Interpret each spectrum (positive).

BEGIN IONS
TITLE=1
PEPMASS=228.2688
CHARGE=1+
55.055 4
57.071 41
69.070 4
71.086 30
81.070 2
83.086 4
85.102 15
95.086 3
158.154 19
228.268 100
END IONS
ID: Composition C15H34N+; not identified further. Likely class: Organonitrogen compounds. Estimated probability 1.00. Eluted at 4.8 min.
Peak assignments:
55.055: C4H7+ (loss of C11H27N)
57.071: C4H9+ (loss of C11H25N)
69.070: C5H9+ (loss of C10H25N)
71.086: C5H11+ (loss of C10H23N)
83.086: C6H11+ (loss of C9H23N)
85.102: C6H13+ (loss of C9H21N)
228.268: C15H34N+ precursor

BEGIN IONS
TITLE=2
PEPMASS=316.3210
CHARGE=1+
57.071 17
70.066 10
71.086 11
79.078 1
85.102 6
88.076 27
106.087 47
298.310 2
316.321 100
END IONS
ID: Composition C19H42NO2+; not identified further. Estimated probability 1.00. Eluted at 4.9 min.
Peak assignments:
57.071: C4H9+
71.086: C5H11+
85.102: C6H13+
316.321: C19H42NO2+ precursor

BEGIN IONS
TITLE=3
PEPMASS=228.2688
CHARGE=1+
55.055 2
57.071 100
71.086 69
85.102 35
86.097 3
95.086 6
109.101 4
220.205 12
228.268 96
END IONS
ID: Composition C15H34N+; not identified further. Likely class: Organonitrogen compounds. Estimated probability 1.00. Eluted at 4.9 min.
Peak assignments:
57.071: C4H9+ (loss of C11H25N)
71.086: C5H11+ (loss of C10H23N)
85.102: C6H13+ (loss of C9H21N)
228.268: C15H34N+ precursor

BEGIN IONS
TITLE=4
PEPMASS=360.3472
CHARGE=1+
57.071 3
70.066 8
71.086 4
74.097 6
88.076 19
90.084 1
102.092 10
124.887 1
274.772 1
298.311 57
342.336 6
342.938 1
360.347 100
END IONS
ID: C21H46NO3+; most likely C21H45NO3 as [M+H]+. No structure assigned. Likely class: Organonitrogen compounds. Estimated probability 0.98. Eluted at 5.0 min.
Possible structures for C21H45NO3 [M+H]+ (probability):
CCCCCCCCCCCCCCCN(CCO)CCOCCO (in silico), p=0.22
none of these, p=0.78
Peak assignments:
57.071: C4H9+
70.066: C4H8N+
71.086: C5H11+
74.097: C4H12N+
88.076: C4H10NO+
102.092: C5H12NO+
298.311: C19H40NO+ (loss of C2H6O2)
360.347: C21H46NO3+ precursor

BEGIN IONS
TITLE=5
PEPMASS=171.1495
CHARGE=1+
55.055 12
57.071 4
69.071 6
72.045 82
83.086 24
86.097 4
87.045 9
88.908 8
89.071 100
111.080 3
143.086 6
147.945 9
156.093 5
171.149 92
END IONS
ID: C9H19N2O+; most likely C9H18N2O as [M+H]+. No structure assigned. Estimated probability 0.93. Eluted at 5.1 min.
Possible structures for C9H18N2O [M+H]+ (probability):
3-Cyclohexyl-1,1-dimethylurea, CN(C)C(=O)NC1CCCCC1, p=0.23
none of these, p=0.77
Peak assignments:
55.055: C4H7+ (loss of C5H12N2O)
57.071: C4H9+ (loss of C5H10N2O)
69.071: C5H9+ (loss of C4H10N2O)
72.045: C3H6NO+ (loss of C6H13N)
83.086: C6H11+ (loss of C3H8N2O)
89.071: C3H9N2O+ (loss of C6H10)
171.149: C9H19N2O+ precursor

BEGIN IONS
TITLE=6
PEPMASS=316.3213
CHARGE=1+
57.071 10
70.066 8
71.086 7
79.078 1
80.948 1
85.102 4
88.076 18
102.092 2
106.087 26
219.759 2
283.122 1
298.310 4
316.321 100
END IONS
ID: Composition C19H42NO2+; not identified further. Estimated probability 1.00. Eluted at 5.1 min.
Peak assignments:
57.071: C4H9+
71.086: C5H11+
85.102: C6H13+
316.321: C19H42NO2+ precursor

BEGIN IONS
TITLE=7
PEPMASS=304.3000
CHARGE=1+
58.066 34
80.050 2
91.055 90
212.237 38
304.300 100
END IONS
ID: Benzododecinium, CCCCCCCCCCCC[N+](C)(C)Cc1ccccc1 or a close isomer (C21H38N, [M]+). Likely class: Benzene and substituted derivatives. Estimated probability 0.97. Eluted at 5.1 min.
Possible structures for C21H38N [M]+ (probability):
Benzododecinium, CCCCCCCCCCCC[N+](C)(C)Cc1ccccc1, p=0.97
none of these, p=0.03
Peak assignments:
58.066: C3H8N+
91.055: C7H7+
212.237: C14H30N+ (loss of C7H8)
304.300: C21H38N+ precursor

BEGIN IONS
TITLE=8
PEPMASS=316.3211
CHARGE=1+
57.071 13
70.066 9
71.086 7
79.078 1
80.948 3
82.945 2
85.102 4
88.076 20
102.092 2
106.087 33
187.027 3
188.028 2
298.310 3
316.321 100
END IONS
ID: Composition C19H42NO2+; not identified further. Estimated probability 1.00. Eluted at 5.2 min.
Peak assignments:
57.071: C4H9+
71.086: C5H11+
85.102: C6H13+
316.321: C19H42NO2+ precursor

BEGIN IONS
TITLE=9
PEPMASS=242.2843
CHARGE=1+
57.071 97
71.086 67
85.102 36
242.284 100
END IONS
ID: Composition C16H36N+; not identified further. Likely class: Organonitrogen compounds. Estimated probability 1.00. Eluted at 5.2 min.
Peak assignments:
57.071: C4H9+ (loss of C12H27N)
71.086: C5H11+ (loss of C11H25N)
85.102: C6H13+ (loss of C10H23N)
242.284: C16H36N+ precursor

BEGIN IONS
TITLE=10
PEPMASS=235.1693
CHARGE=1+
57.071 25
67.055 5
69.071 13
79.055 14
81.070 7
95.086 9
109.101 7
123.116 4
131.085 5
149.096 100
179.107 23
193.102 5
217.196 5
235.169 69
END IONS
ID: C15H23O2+; most likely C15H22O2 as [M+H]+. No structure assigned. Estimated probability 0.93. Eluted at 5.3 min.
Peak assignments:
57.071: C4H9+ (loss of C11H14O2)
67.055: C5H7+ (loss of C10H16O2)
69.071: C5H9+ (loss of C10H14O2)
79.055: C6H7+ (loss of C9H16O2)
81.070: C6H9+ (loss of C9H14O2)
95.086: C7H11+ (loss of C8H12O2)
109.101: C8H13+ (loss of C7H10O2)
131.085: C10H11+ (loss of C5H12O2)
149.096: C10H13O+ (loss of C5H10O)
179.107: C11H15O2+ (loss of C4H8)
235.169: C15H23O2+ precursor

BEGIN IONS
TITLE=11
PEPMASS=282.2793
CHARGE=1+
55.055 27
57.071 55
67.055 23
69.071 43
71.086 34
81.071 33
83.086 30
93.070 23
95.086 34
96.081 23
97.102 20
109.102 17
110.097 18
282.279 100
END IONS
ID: Composition C18H36NO+; not identified further. Estimated probability 1.00. Eluted at 5.3 min.
Peak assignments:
55.055: C4H7+
57.071: C4H9+
67.055: C5H7+
69.071: C5H9+
71.086: C5H11+
81.071: C6H9+
83.086: C6H11+ (loss of C12H25NO)
93.070: C7H9+ (loss of C11H27NO)
95.086: C7H11+ (loss of C11H25NO)
96.081: C6H10N+ (loss of C12H26O)
97.102: C7H13+ (loss of C11H23NO)
109.102: C8H13+ (loss of C10H23NO)
110.097: C7H12N+ (loss of C11H24O)
282.279: C18H36NO+ precursor

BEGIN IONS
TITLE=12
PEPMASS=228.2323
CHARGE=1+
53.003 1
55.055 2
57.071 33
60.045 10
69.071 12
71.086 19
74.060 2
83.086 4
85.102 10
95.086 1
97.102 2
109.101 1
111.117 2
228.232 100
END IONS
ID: C14H30NO+; most likely C14H29NO as [M+H]+. No structure assigned. Estimated probability 0.94. Eluted at 5.4 min.
Possible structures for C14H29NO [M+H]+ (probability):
N-dodecylacetamide, CCCCCCCCCCCCNC(C)=O, p=0.12
Tetradecanamide, CCCCCCCCCCCCCC(N)=O, p=0.03
none of these, p=0.85
Peak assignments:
55.055: C4H7+ (loss of C10H23NO)
57.071: C4H9+ (loss of C10H21NO)
60.045: C2H6NO+ (loss of C12H24)
69.071: C5H9+ (loss of C9H21NO)
71.086: C5H11+ (loss of C9H19NO)
74.060: C3H8NO+ (loss of C11H22)
83.086: C6H11+ (loss of C8H19NO)
85.102: C6H13+ (loss of C8H17NO)
97.102: C7H13+ (loss of C7H17NO)
111.117: C8H15+ (loss of C6H15NO)
228.232: C14H30NO+ precursor

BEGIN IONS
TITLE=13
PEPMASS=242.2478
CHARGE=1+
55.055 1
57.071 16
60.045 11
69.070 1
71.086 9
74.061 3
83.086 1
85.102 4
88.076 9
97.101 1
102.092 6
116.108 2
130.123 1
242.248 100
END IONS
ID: C15H32NO+; most likely C15H31NO as [M+H]+. No structure assigned. Estimated probability 0.99. Eluted at 5.4 min.
Possible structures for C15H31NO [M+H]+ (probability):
Pentadecanamide, CCCCCCCCCCCCCCC(N)=O, p=0.21
N-tridecylacetamide, CCCCCCCCCCCCCNC(C)=O, p=0.06
none of these, p=0.73
Peak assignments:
57.071: C4H9+ (loss of C11H23NO)
60.045: C2H6NO+ (loss of C13H26)
69.070: C5H9+ (loss of C10H23NO)
71.086: C5H11+ (loss of C10H21NO)
74.061: C3H8NO+ (loss of C12H24)
83.086: C6H11+ (loss of C9H21NO)
85.102: C6H13+ (loss of C9H19NO)
88.076: C4H10NO+ (loss of C11H22)
102.092: C5H12NO+ (loss of C10H20)
116.108: C6H14NO+ (loss of C9H18)
130.123: C7H16NO+ (loss of C8H16)
242.248: C15H32NO+ precursor

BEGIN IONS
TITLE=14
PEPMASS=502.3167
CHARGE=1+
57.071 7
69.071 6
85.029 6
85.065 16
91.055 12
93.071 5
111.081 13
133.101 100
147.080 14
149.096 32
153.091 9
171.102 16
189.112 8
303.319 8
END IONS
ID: Composition C29H44NO6+; not identified further. Likely class: Benzene and substituted derivatives. Estimated probability 1.00. Eluted at 5.4 min.
Peak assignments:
57.071: C4H9+
69.071: C5H9+
85.029: C4H5O2+
85.065: C5H9O+
91.055: C7H7+
93.071: C7H9+
111.081: C7H11O+
133.101: C10H13+
147.080: C10H11O+
149.096: C10H13O+
153.091: C9H13O2+
171.102: C9H15O3+
189.112: C9H17O4+

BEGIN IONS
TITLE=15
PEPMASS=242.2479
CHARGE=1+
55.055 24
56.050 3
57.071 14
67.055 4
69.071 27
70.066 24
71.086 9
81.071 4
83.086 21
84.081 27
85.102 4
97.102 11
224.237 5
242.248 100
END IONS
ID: C15H32NO+; most likely C15H31NO as [M+H]+. No structure assigned. Estimated probability 0.93. Eluted at 5.6 min.
Peak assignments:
55.055: C4H7+ (loss of C11H25NO)
56.050: C3H6N+ (loss of C12H26O)
57.071: C4H9+ (loss of C11H23NO)
67.055: C5H7+ (loss of C10H25NO)
69.071: C5H9+ (loss of C10H23NO)
70.066: C4H8N+ (loss of C11H24O)
71.086: C5H11+ (loss of C10H21NO)
81.071: C6H9+ (loss of C9H23NO)
83.086: C6H11+ (loss of C9H21NO)
84.081: C5H10N+ (loss of C10H22O)
85.102: C6H13+ (loss of C9H19NO)
97.102: C7H13+ (loss of C8H19NO)
224.237: C15H30N+ (loss of H2O)
242.248: C15H32NO+ precursor

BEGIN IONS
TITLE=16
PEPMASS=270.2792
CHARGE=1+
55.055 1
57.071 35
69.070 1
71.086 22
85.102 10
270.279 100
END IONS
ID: Composition C17H36NO+; not identified further. Estimated probability 1.00. Eluted at 5.7 min.
Peak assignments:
57.071: C4H9+
71.086: C5H11+ (loss of C12H25NO)
85.102: C6H13+ (loss of C11H23NO)
270.279: C17H36NO+ precursor

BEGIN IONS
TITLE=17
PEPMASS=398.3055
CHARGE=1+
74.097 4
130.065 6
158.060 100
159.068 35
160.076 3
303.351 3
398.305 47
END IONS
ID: Ion formula probably C26H40NO2+. Estimated probability 0.60. Eluted at 5.9 min.
Possible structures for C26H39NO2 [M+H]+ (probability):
CCCCCCCCCCCCCCCC(=O)OCc1ccc2cccnc2c1 (in silico), p=0.05
quinolin-4-ylmethyl hexadecanoate, CCCCCCCCCCCCCCCC(=O)OCc1ccnc2ccccc12, p=0.05
none of these, p=0.90
Peak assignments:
130.065: C9H8N+
158.060: C10H8NO+
159.068: C10H9NO+•
398.305: C26H40NO2+ precursor

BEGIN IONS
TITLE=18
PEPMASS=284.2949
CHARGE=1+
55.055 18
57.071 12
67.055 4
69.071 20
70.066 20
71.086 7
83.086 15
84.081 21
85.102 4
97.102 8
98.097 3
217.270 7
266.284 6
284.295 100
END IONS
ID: C18H38NO+; most likely C18H37NO as [M+H]+. No structure assigned. Estimated probability 0.90. Eluted at 5.9 min.
Possible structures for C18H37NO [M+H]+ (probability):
N-octadecylidenehydroxylamine, CCCCCCCCCCCCCCCCCC=NO, p=0.18
none of these, p=0.82
Peak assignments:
55.055: C4H7+
57.071: C4H9+
67.055: C5H7+
69.071: C5H9+
70.066: C4H8N+
71.086: C5H11+
83.086: C6H11+
84.081: C5H10N+
85.102: C6H13+ (loss of C12H25NO)
97.102: C7H13+ (loss of C11H25NO)
98.097: C6H12N+ (loss of C12H26O)
266.284: C18H36N+ (loss of H2O)
284.295: C18H38NO+ precursor

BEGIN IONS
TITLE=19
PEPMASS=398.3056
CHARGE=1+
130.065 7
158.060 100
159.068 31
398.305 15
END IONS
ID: Ion formula probably C26H40NO2+. Estimated probability 0.60. Eluted at 6.0 min.
Possible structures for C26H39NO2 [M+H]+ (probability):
CCCCCCCCCCCCCCCC(=O)OCc1ccc2cccnc2c1 (in silico), p=0.05
quinolin-4-ylmethyl hexadecanoate, CCCCCCCCCCCCCCCC(=O)OCc1ccnc2ccccc12, p=0.05
none of these, p=0.90
Peak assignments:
130.065: C9H8N+
158.060: C10H8NO+
159.068: C10H9NO+•
398.305: C26H40NO2+ precursor

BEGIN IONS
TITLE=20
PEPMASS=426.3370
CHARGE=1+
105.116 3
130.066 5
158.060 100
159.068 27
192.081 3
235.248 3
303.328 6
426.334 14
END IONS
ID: Composition C28H44NO2+; not identified further. Estimated probability 0.98. Eluted at 6.4 min.
Peak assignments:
130.066: C9H8N+
158.060: C10H8NO+
159.068: C10H9NO+•
426.334: C28H44NO2+ precursor

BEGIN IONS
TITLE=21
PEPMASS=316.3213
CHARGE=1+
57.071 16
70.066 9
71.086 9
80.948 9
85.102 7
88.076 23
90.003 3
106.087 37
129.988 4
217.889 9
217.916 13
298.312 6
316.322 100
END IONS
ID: Composition C19H42NO2+; not identified further. Estimated probability 1.00. Eluted at 6.6 min.
Peak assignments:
57.071: C4H9+
71.086: C5H11+
85.102: C6H13+
298.312: C19H40NO+ (loss of H2O)
316.322: C19H42NO2+ precursor

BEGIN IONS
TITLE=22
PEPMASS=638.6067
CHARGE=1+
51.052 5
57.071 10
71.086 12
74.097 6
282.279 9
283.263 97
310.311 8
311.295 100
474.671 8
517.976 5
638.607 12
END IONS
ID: Composition C40H80NO4+; not identified further. Estimated probability 0.95. Eluted at 6.6 min.
Peak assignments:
57.071: C4H9+
71.086: C5H11+
282.279: C18H36NO+
283.263: C18H35O2+
310.311: C20H40NO+
311.295: C20H39O2+
638.607: C40H80NO4+ precursor

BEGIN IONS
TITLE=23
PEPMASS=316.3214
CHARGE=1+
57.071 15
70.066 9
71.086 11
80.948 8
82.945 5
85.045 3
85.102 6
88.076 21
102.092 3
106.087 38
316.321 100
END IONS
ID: Composition C19H42NO2+; not identified further. Estimated probability 1.00. Eluted at 6.7 min.
Peak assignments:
57.071: C4H9+
71.086: C5H11+
85.102: C6H13+
316.321: C19H42NO2+ precursor

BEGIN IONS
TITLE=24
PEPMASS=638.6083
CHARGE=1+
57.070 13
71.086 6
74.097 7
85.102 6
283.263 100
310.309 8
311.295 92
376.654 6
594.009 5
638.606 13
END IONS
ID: Composition C40H80NO4+; not identified further. Estimated probability 0.95. Eluted at 6.7 min.
Peak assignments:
57.070: C4H9+
71.086: C5H11+
85.102: C6H13+
283.263: C18H35O2+
311.295: C20H39O2+
638.606: C40H80NO4+ precursor

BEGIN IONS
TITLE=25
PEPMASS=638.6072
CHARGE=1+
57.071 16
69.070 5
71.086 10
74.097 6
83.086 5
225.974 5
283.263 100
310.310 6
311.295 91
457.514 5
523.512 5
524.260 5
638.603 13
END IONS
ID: Composition C40H80NO4+; not identified further. Estimated probability 0.95. Eluted at 6.9 min.
Peak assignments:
57.071: C4H9+
69.070: C5H9+
71.086: C5H11+
83.086: C6H11+
283.263: C18H35O2+
310.310: C20H40NO+
311.295: C20H39O2+
638.603: C40H80NO4+ precursor

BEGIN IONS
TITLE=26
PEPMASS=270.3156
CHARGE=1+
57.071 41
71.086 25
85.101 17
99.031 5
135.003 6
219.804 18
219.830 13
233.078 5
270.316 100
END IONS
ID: Composition C18H40N+; not identified further. Likely class: Organonitrogen compounds. Estimated probability 1.00. Eluted at 6.9 min.
Peak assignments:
57.071: C4H9+
71.086: C5H11+ (loss of C13H29N)
85.101: C6H13+ (loss of C12H27N)
270.316: C18H40N+ precursor

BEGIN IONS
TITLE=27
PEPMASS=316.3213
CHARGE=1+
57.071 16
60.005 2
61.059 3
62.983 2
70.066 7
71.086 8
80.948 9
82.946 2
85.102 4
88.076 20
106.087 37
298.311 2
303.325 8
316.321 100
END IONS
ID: Composition C19H42NO2+; not identified further. Estimated probability 1.00. Eluted at 6.9 min.
Peak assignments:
57.071: C4H9+
71.086: C5H11+
85.102: C6H13+
298.311: C19H40NO+ (loss of H2O)
316.321: C19H42NO2+ precursor

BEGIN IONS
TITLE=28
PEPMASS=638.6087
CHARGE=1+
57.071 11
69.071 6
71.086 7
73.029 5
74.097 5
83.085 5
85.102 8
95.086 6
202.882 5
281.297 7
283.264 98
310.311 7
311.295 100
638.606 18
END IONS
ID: Composition C40H80NO4+; not identified further. Estimated probability 0.95. Eluted at 7.0 min.
Peak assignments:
57.071: C4H9+
69.071: C5H9+
71.086: C5H11+
73.029: C3H5O2+
83.085: C6H11+
85.102: C6H13+
95.086: C7H11+
283.264: C18H35O2+
310.311: C20H40NO+
311.295: C20H39O2+
638.606: C40H80NO4+ precursor

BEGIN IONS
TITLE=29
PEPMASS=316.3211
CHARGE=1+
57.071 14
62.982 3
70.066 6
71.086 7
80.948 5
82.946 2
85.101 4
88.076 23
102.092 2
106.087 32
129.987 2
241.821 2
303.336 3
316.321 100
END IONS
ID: Composition C19H42NO2+; not identified further. Estimated probability 1.00. Eluted at 7.0 min.
Peak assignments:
57.071: C4H9+
71.086: C5H11+
85.101: C6H13+
316.321: C19H42NO2+ precursor

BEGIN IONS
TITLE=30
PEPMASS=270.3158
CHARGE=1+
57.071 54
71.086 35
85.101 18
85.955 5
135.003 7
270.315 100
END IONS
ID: Composition C18H40N+; not identified further. Likely class: Organonitrogen compounds. Estimated probability 1.00. Eluted at 7.1 min.
Peak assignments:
57.071: C4H9+
71.086: C5H11+ (loss of C13H29N)
85.101: C6H13+ (loss of C12H27N)
270.315: C18H40N+ precursor

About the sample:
Source: Bacillus subtilis
Treatment: sulfadimethoxine
Study: ChemProp2-Xenobiotic Metabolism
